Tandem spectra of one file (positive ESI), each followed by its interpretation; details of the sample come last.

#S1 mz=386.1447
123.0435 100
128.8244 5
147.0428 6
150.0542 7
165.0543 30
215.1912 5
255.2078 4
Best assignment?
The ion is C17H24NO9+. Elutes at 2.7 min.
Peaks:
- 123.0435 C7H7O2+
- 147.0428 C9H7O2+
- 150.0542 C8H8NO2+
- 165.0543 C9H9O3+

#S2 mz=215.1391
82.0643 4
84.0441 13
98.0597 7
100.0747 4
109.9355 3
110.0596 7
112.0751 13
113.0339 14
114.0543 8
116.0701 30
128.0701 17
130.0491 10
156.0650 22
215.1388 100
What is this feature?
The ion is C10H19N2O3+. Elutes at 1.9 min.
Peaks:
- 82.0643 C5H8N+ (loss of C5H11NO3)
- 84.0441 C4H6NO+ (loss of C6H13NO2)
- 98.0597 C5H8NO+ (loss of C5H11NO2)
- 100.0747 C5H10NO+ (loss of C5H9NO2)
- 110.0596 C6H8NO+ (loss of C4H11NO2)
- 112.0751 C6H10NO+ (loss of C4H9NO2)
- 113.0339 C4H5N2O2+ (loss of C6H14O)
- 114.0543 C5H8NO2+ (loss of C5H11NO)
- 116.0701 C5H10NO2+ (loss of C5H9NO)
- 128.0701 C6H10NO2+ (loss of C4H9NO)
- 130.0491 C5H8NO3+ (loss of C5H11N)
- 156.0650 C7H10NO3+ (loss of C3H9N)
- 215.1388 C10H19N2O3+ precursor
Possible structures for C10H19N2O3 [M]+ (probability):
- 21% C[N+](C)(C)CC(=O)N1CCCC1C(=O)O (in silico)
- 79% other

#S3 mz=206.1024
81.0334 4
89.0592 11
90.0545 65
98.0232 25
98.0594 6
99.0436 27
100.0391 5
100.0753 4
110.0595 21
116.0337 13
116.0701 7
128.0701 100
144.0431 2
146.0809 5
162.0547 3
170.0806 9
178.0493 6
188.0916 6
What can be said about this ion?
Ion C8H16NO5+, likely [M+H]+ of C8H15NO5; structure open. Elutes at 2.8 min.
Peaks:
- 89.0592 C4H9O2+ (loss of C4H7NO3)
- 90.0545 C3H8NO2+ (loss of C5H8O3)
- 98.0232 C4H4NO2+ (loss of C4H12O3)
- 98.0594 C5H8NO+ (loss of C3H8O4)
- 99.0436 C5H7O2+ (loss of C3H9NO3)
- 100.0391 C4H6NO2+ (loss of C4H10O3)
- 100.0753 C5H10NO+ (loss of C3H6O4)
- 110.0595 C6H8NO+ (loss of C2H8O4)
- 116.0337 C4H6NO3+ (loss of C4H10O2)
- 116.0701 C5H10NO2+ (loss of C3H6O3)
- 128.0701 C6H10NO2+ (loss of C2H6O3)
- 146.0809 C6H12NO3+ (loss of C2H4O2)
- 170.0806 C8H12NO3+ (loss of 2 H2O)
- 188.0916 C8H14NO4+ (loss of H2O)
Possible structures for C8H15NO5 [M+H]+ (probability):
- 39% 3-[(2,3-dihydroxy-3-methylbutanoyl)amino]propanoic acid, CC(C)(O)C(O)C(=O)NCCC(=O)O
- 9% 3-[(2,4-dihydroxy-3-methylbutanoyl)amino]propanoic acid, CC(CO)C(O)C(=O)NCCC(=O)O
- 52% other

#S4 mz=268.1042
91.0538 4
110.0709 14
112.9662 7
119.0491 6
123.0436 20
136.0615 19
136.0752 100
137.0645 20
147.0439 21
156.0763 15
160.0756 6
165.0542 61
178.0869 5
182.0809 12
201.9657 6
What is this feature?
Formula only (level 4): ion C10H14N5O4+; adduct uncertain. Elutes at 2.9 min.
Peaks:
- 110.0709 C5H8N3+ (loss of C5H6N2O4)
- 123.0436 C7H7O2+ (loss of C3H7N5O2)
- 136.0615 C5H6N5+ (loss of C5H8O4)
- 136.0752 C8H10NO+ (loss of C2H4N4O3)
- 156.0763 C6H10N3O2+ (loss of C4H4N2O2)

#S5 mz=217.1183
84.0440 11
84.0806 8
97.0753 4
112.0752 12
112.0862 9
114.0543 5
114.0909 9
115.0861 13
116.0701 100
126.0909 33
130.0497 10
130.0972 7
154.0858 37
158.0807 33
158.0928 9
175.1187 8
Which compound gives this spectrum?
The ion is C9H17N2O4+. Elutes at 1.8 min.
Peaks:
- 84.0440 C4H6NO+ (loss of C5H11NO3)
- 84.0806 C5H10N+ (loss of C4H7NO4)
- 97.0753 C5H9N2+ (loss of C4H8O4)
- 112.0752 C6H10NO+ (loss of C3H7NO3)
- 114.0543 C5H8NO2+ (loss of C4H9NO2)
- 114.0909 C6H12NO+ (loss of C3H5NO3)
- 115.0861 C5H11N2O+ (loss of C4H6O3)
- 116.0701 C5H10NO2+ (loss of C4H7NO2)
- 126.0909 C7H12NO+ (loss of C2H5NO3)
- 130.0497 C5H8NO3+ (loss of C4H9NO)
- 154.0858 C8H12NO2+ (loss of CH5NO2)
- 158.0807 C7H12NO3+ (loss of C2H5NO)

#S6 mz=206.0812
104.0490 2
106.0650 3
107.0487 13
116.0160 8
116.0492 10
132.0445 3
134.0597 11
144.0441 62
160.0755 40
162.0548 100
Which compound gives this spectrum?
Ion C11H12NO3+, likely [M+H]+ of C11H11NO3; structure open. Elutes at 3.0 min.
Peaks:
- 107.0487 C7H7O+ (loss of C4H5NO2)
- 116.0492 C8H6N+ (loss of C3H6O3)
- 134.0597 C8H8NO+ (loss of C3H4O2)
- 144.0441 C9H6NO+ (loss of C2H6O2)
- 160.0755 C10H10NO+ (loss of CH2O2)
- 162.0548 C9H8NO2+ (loss of C2H4O)

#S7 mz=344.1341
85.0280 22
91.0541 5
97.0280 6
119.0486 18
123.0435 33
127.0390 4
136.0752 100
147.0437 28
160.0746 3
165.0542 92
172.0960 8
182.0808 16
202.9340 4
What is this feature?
The ion is C15H22NO8+. Elutes at 2.6 min.
Peaks:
- 85.0280 C4H5O2+
- 91.0541 C7H7+
- 97.0280 C5H5O2+
- 119.0486 C8H7O+
- 123.0435 C7H7O2+
- 127.0390 C6H7O3+
- 136.0752 C8H10NO+
- 147.0437 C9H7O2+ (loss of C6H15NO6)
- 165.0542 C9H9O3+ (loss of C6H13NO5)
- 172.0960 C8H14NO3+ (loss of C7H8O5)
- 182.0808 C9H12NO3+ (loss of C6H10O5)

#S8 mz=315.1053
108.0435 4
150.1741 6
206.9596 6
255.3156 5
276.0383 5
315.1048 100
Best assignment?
No confident match or formula. Elutes at 2.1 min.

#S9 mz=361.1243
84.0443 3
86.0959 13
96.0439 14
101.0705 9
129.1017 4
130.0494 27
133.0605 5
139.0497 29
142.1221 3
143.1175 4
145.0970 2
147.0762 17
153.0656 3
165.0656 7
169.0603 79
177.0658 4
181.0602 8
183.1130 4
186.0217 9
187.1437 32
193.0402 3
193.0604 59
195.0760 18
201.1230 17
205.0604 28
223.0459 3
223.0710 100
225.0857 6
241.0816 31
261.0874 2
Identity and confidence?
Ion C14H21N2O9+; neutral C14H20N2O9, RDBE 6; structure open. Elutes at 2.8 min.
Peaks:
- 86.0959 C5H12N+
- 96.0439 C5H6NO+
- 101.0705 C4H9N2O+
- 130.0494 C5H8NO3+
- 133.0605 C4H9N2O3+
- 139.0497 C6H7N2O2+
- 143.1175 C7H15N2O+
- 147.0762 C5H11N2O3+
- 165.0656 C8H9N2O2+ (loss of C6H12O7)
- 169.0603 C7H9N2O3+ (loss of C7H12O6)
- 177.0658 C9H9N2O2+ (loss of C5H12O7)
- 181.0602 C8H9N2O3+ (loss of C6H12O6)
- 183.1130 C9H15N2O2+ (loss of C5H6O7)
- 193.0604 C9H9N2O3+ (loss of C5H12O6)
- 195.0760 C9H11N2O3+ (loss of C5H10O6)
- 201.1230 C9H17N2O3+ (loss of C5H4O6)
- 223.0710 C10H11N2O4+ (loss of C4H10O5)
- 225.0857 C10H13N2O4+ (loss of C4H8O5)
- 241.0816 C10H13N2O5+ (loss of C4H8O4)

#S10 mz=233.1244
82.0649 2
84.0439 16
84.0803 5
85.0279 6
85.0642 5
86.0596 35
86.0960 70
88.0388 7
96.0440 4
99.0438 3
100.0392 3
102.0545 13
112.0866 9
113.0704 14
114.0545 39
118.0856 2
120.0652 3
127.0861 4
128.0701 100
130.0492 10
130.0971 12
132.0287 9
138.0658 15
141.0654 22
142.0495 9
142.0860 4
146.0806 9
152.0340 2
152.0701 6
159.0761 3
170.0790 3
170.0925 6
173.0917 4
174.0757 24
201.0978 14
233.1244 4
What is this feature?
Ion C8H17N4O4+, likely [M+H]+ of C8H16N4O4; structure open. Class: Carboxylic acids and derivatives. Elutes at 1.9 min.
Peaks:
- 84.0439 C4H6NO+ (loss of C4H11N3O3)
- 84.0803 C5H10N+ (loss of C3H7N3O4)
- 85.0279 C4H5O2+ (loss of C4H12N4O2)
- 85.0642 C5H9O+ (loss of C3H8N4O3)
- 86.0596 C4H8NO+ (loss of C4H9N3O3)
- 86.0960 C5H12N+ (loss of C3H5N3O4)
- 88.0388 C3H6NO2+ (loss of C5H11N3O2)
- 96.0440 C5H6NO+ (loss of C3H11N3O3)
- 102.0545 C4H8NO2+ (loss of C4H9N3O2)
- 112.0866 C5H10N3+ (loss of C3H7NO4)
- 113.0704 C5H9N2O+ (loss of C3H8N2O3)
- 114.0545 C5H8NO2+ (loss of C3H9N3O2)
- 128.0701 C6H10NO2+ (loss of C2H7N3O2)
- 130.0492 C5H8NO3+ (loss of C3H9N3O)
- 130.0971 C5H12N3O+ (loss of C3H5NO3)
- 132.0287 C4H6NO4+ (loss of C4H11N3)
- 138.0658 C6H8N3O+ (loss of C2H9NO3)
- 141.0654 C6H9N2O2+ (loss of C2H8N2O2)
- 142.0495 C6H8NO3+ (loss of C2H9N3O)
- 146.0806 C6H12NO3+ (loss of C2H5N3O)
- 170.0925 C7H12N3O2+ (loss of CH5NO2)
- 174.0757 C7H12NO4+ (loss of CH5N3)
- 201.0978 C7H13N4O3+ (loss of CH4O)
- 233.1244 C8H17N4O4+ precursor

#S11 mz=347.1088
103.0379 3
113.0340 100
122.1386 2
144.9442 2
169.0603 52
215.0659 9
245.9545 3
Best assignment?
Ion C13H19N2O9+, likely [M+H]+ of C13H18N2O9; structure open. Elutes at 2.9 min.
Peaks:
- 113.0340 C4H5N2O2+
- 169.0603 C7H9N2O3+ (loss of C6H10O6)
- 215.0659 C8H11N2O5+ (loss of C5H8O4)

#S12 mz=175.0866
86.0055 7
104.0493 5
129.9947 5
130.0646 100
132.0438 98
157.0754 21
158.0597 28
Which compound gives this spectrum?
The ion is C10H11N2O+. Elutes at 2.9 min.
Peaks:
- 104.0493 C7H6N+ (loss of C3H5NO)
- 130.0646 C9H8N+ (loss of CH3NO)
- 132.0438 C8H6NO+ (loss of C2H5N)
- 157.0754 C10H9N2+ (loss of H2O)
- 158.0597 C10H8NO+ (loss of NH3)

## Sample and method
MS platform: Orbitrap Fusion
Method: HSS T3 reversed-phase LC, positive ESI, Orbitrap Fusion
Run type: pooled QC
Dataset: Sorghum Root Metabolomics
